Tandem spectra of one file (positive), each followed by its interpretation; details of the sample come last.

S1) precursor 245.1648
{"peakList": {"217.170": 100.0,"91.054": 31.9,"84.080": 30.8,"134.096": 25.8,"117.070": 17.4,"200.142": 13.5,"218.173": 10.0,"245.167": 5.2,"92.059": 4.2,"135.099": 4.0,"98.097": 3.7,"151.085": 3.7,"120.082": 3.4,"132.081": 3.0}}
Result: Assigned ions: 217.170 C14H21N2+, 134.096 C9H12N+, 91.054 C7H7+, 84.080 C5H10N+. The ion is C15H21N2O+. Class: Carboxylic acids and derivatives. (p = 1.00). RT 127 s.

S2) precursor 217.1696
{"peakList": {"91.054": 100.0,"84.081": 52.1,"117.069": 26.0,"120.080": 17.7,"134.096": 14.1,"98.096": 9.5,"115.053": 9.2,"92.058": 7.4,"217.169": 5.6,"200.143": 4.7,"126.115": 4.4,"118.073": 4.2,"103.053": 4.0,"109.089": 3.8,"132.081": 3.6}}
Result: Fragments: 117.069 C9H9+, 91.054 C7H7+, 84.081 C5H10N+. The ion is C14H21N2+. (p = 1.00). RT 136 s.

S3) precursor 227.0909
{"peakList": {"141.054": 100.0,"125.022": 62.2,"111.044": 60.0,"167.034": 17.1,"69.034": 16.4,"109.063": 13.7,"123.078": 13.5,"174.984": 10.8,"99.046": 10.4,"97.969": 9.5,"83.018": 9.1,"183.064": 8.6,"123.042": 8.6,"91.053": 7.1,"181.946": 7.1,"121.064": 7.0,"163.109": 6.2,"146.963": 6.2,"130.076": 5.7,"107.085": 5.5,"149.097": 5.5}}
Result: Peaks explained: 183.064 C9H11O4+, 141.054 C7H9O3+, 125.022 C6H5O3+, 111.044 C6H7O2+, 91.053 C7H7+, 69.034 C4H5O+. The ion is C11H15O5+. (p = 0.93). RT 97 s.

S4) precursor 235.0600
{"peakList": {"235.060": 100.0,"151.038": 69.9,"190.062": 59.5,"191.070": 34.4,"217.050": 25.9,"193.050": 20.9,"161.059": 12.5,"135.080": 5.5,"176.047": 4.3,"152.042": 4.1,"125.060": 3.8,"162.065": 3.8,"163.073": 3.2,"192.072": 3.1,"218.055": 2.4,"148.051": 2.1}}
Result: Fragments: 217.050 C12H9O4+, 193.050 C10H9O4+, 191.070 C11H11O3+, 161.059 C10H9O2+, 151.038 C8H7O3+, 135.080 C9H11O+. Ion C12H11O5+, likely [M+H]+ of C12H10O5; structure open. (p = 1.00). RT 170 s.
Ranked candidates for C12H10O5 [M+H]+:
- Cc1cc(O)cc2oc(CC(=O)O)cc(=O)c12 (in silico) 9%
- 2-(5-hydroxy-7-methyl-2-oxochromen-4-yl)acetic acid, Cc1cc(O)c2c(CC(=O)O)cc(=O)oc2c1 5%
- COc1ccc2c(CC(=O)O)cc(=O)oc2c1 3%
- none of these 83%

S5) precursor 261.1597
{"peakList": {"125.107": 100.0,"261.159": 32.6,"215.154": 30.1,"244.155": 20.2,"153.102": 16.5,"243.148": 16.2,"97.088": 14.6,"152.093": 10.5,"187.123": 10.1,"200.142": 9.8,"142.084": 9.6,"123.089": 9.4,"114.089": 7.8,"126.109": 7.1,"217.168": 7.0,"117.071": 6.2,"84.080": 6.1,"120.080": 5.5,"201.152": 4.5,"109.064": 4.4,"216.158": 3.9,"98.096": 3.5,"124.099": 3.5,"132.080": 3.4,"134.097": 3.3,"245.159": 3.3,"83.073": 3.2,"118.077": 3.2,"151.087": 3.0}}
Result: Assigned ions: 243.148 C15H19N2O+, 215.154 C14H19N2+, 187.123 C12H15N2+, 153.102 C8H13N2O+, 125.107 C7H13N2+, 84.080 C5H10N+. Ion C15H21N2O2+, likely [M+H]+ of C15H20N2O2; structure open. (p = 0.95). RT 129 s.

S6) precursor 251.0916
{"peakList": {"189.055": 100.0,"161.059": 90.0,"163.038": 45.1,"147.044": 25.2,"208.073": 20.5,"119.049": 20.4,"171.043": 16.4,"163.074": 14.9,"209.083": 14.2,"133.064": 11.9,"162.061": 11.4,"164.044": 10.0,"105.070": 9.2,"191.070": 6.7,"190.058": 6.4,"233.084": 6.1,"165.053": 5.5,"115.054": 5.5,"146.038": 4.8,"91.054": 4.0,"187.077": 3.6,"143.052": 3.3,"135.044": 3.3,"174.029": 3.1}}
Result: Fragment formulas: 189.055 C11H9O3+, 163.038 C9H7O3+, 161.059 C10H9O2+. Ion C13H15O5+, likely [M+H]+ of C13H14O5; structure open. (p = 0.83). RT 143 s.

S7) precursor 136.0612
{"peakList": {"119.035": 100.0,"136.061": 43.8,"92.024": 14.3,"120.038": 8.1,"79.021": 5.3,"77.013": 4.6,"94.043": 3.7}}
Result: The precursor loses H3N (ammonia) to 119.035. Putatively Adenine (C5H5N5, [M+H]+): Nc1ncnc2[nH]cnc12. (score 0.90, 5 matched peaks). RT 15 s.

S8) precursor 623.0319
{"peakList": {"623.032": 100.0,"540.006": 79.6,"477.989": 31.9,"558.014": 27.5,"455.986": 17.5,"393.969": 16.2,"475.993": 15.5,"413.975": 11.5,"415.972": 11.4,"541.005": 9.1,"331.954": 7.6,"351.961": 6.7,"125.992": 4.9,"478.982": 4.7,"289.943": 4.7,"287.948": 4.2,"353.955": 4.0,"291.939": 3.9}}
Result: No annotation. RT 153 s.

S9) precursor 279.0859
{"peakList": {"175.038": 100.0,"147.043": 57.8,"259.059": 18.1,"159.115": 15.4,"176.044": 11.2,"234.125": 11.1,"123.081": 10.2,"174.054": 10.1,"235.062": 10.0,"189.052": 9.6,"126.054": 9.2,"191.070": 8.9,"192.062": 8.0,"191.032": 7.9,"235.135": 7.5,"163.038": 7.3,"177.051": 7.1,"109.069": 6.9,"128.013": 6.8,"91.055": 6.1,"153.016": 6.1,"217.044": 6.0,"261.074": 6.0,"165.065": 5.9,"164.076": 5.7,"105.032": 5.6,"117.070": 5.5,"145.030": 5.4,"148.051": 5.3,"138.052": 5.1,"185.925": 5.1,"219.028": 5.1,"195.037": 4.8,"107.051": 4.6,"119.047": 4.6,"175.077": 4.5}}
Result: Assigned ions: 175.038 C10H7O3+, 147.043 C9H7O2+. The ion is C14H15O6+. (p = 0.94). RT 171 s.

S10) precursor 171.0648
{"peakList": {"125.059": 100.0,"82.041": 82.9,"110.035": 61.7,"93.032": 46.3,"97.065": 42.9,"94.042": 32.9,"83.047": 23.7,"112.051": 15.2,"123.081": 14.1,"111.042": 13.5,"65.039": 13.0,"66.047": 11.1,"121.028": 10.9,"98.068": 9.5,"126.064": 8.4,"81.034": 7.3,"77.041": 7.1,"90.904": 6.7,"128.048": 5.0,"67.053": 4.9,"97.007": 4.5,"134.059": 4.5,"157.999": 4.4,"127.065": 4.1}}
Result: Peaks explained: 125.059 C7H9O2+, 121.028 C7H5O2+, 97.065 C6H9O+, 93.032 C6H5O+, 67.053 C5H7+, 65.039 C5H5+. Ion C8H11O4+, likely [M+H]+ of C8H10O4; structure open. (p = 0.99). RT 150 s.
Ranked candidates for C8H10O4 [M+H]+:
- Penicillic acid, C=C(C)C(=O)C(=CC(=O)O)OC 46%
- 5-hydroxy-4-methoxy-5-prop-1-en-2-ylfuran-2-one, C=C(C)C1(O)OC(=O)C=C1OC 8%
- Aspersclerotiorone G, C=C(OC)C1(O)OC(=O)C=C1C 6%
- 3-methoxy-6,6-dimethylpyran-2,5-dione, COC1=CC(=O)C(C)(C)OC1=O 5%
- none of these 35%

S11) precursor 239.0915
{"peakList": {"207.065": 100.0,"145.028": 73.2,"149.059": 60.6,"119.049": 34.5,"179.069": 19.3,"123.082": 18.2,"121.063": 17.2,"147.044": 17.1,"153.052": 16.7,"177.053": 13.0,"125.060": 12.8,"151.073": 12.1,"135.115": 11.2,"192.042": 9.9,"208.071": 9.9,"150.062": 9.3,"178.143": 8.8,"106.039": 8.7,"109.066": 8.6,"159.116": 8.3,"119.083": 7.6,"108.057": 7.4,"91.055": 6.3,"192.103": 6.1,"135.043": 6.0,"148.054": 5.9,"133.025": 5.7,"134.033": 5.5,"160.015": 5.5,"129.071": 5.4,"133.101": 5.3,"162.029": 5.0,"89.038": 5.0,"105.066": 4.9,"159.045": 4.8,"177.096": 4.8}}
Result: Main product ions: 207.065 C11H11O4+, 179.069 C10H11O3+, 149.059 C9H9O2+, 147.044 C9H7O2+, 145.028 C9H5O2+, 119.049 C8H7O+. Ion C12H15O5+, likely [M+H]+ of C12H14O5; structure open. (p = 0.98). RT 174 s.

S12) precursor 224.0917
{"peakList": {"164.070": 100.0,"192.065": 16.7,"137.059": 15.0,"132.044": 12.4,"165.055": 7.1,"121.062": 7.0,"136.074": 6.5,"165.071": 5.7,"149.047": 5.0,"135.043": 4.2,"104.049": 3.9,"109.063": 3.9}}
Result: Main product ions: 192.065 C10H10NO3+, 164.070 C9H10NO2+. Ion C11H14NO4+, likely [M+H]+ of C11H13NO4; structure open. (p = 0.93). RT 168 s.

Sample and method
Species: Curreya grandicipis
MS platform: impact HD
Preparation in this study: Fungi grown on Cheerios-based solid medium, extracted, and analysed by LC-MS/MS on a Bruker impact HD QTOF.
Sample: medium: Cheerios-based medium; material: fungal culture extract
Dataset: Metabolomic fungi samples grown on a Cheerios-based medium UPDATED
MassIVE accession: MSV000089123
